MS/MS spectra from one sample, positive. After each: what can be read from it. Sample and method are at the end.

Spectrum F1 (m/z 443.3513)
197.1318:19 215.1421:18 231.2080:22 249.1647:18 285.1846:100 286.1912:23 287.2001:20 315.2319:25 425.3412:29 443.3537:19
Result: Composition C29H47O3+; not identified further. (p = 0.99). Eluted at 6.1 min.
Assigned peaks: 197.1318 = C15H17+ | 215.1421 = C15H19O+ | 285.1846 = C19H25O2+ (loss of C10H22O) | 286.1912 = C19H26O2+• | 287.2001 = C19H27O2+ (loss of C10H20O) | 315.2319 = C21H31O2+ (loss of C8H16O) | 425.3412 = C29H45O2+ (loss of H2O) | 443.3537 = C29H47O3+ precursor

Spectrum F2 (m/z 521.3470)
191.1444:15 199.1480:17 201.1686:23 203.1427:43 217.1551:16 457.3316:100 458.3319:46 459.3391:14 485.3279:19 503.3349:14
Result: Composition C30H49O7+; not identified further. (p = 0.97). Eluted at 5.1 min.
Assigned peaks: 199.1480 = C15H19+ | 203.1427 = C14H19O+ | 457.3316 = C29H45O4+ (loss of CH2O2 + H2O) | 485.3279 = C30H45O5+ (loss of 2 H2O) | 503.3349 = C30H47O6+ (loss of H2O)

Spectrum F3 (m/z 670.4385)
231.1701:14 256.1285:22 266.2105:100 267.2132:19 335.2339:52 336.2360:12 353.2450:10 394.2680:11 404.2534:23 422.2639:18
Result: Ion C33H60N5O9+, likely [M+H]+ of C33H59N5O9; structure open. (p = 0.92). Eluted at 6.3 min.
Assigned peaks: 231.1701 = C11H23N2O3+ | 256.1285 = C11H18N3O4+ | 266.2105 = C16H28NO2+ | 335.2339 = C19H31N2O3+ | 353.2450 = C22H31N3O+• | 394.2680 = C21H36N3O4+ | 404.2534 = C22H34N3O4+ | 422.2639 = C22H36N3O5+
Candidates for C33H59N5O9 [M+H]+, with the chance of each: Stephensiolide I, CCCCCCCCCCCC(=O)NC1C(=O)NC(CO)C(=O)NC(CO)C(=O)NC(C(C)C)C(=O)NC(C(C)CC)C(=O)OC1C 0.26 | other 0.74

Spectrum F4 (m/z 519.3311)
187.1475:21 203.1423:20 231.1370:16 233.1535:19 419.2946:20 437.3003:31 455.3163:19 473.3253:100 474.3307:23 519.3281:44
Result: Ion C30H47O7+, likely [M+H]+ of C30H46O7; structure open. (p = 0.97). Eluted at 4.3 min.
Assigned peaks: 187.1475 = C14H19+ | 203.1423 = C14H19O+ | 231.1370 = C15H19O2+ | 233.1535 = C15H21O2+ | 419.2946 = C29H39O2+ (loss of CH8O5) | 455.3163 = C29H43O4+ (loss of CH2O2 + H2O) | 473.3253 = C29H45O5+ (loss of CH2O2) | 519.3281 = C30H47O7+ precursor

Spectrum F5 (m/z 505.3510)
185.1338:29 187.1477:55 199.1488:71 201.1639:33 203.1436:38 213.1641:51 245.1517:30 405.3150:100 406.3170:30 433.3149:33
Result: Ion C30H49O6+, likely [M+H]+ of C30H48O6; structure open. (p = 0.90). Eluted at 4.9 min.
Assigned peaks: 187.1477 = C14H19+ | 199.1488 = C15H19+ | 201.1639 = C15H21+ | 203.1436 = C14H19O+ | 213.1641 = C16H21+ | 405.3150 = C29H41O+ (loss of CH8O5)

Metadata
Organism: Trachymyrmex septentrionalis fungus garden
Acquired on: maXis
Extract: dichloromethane/methanol
Material: fungus garden
Method: C18 reversed phase, ESI, maXis Q-TOF
Project: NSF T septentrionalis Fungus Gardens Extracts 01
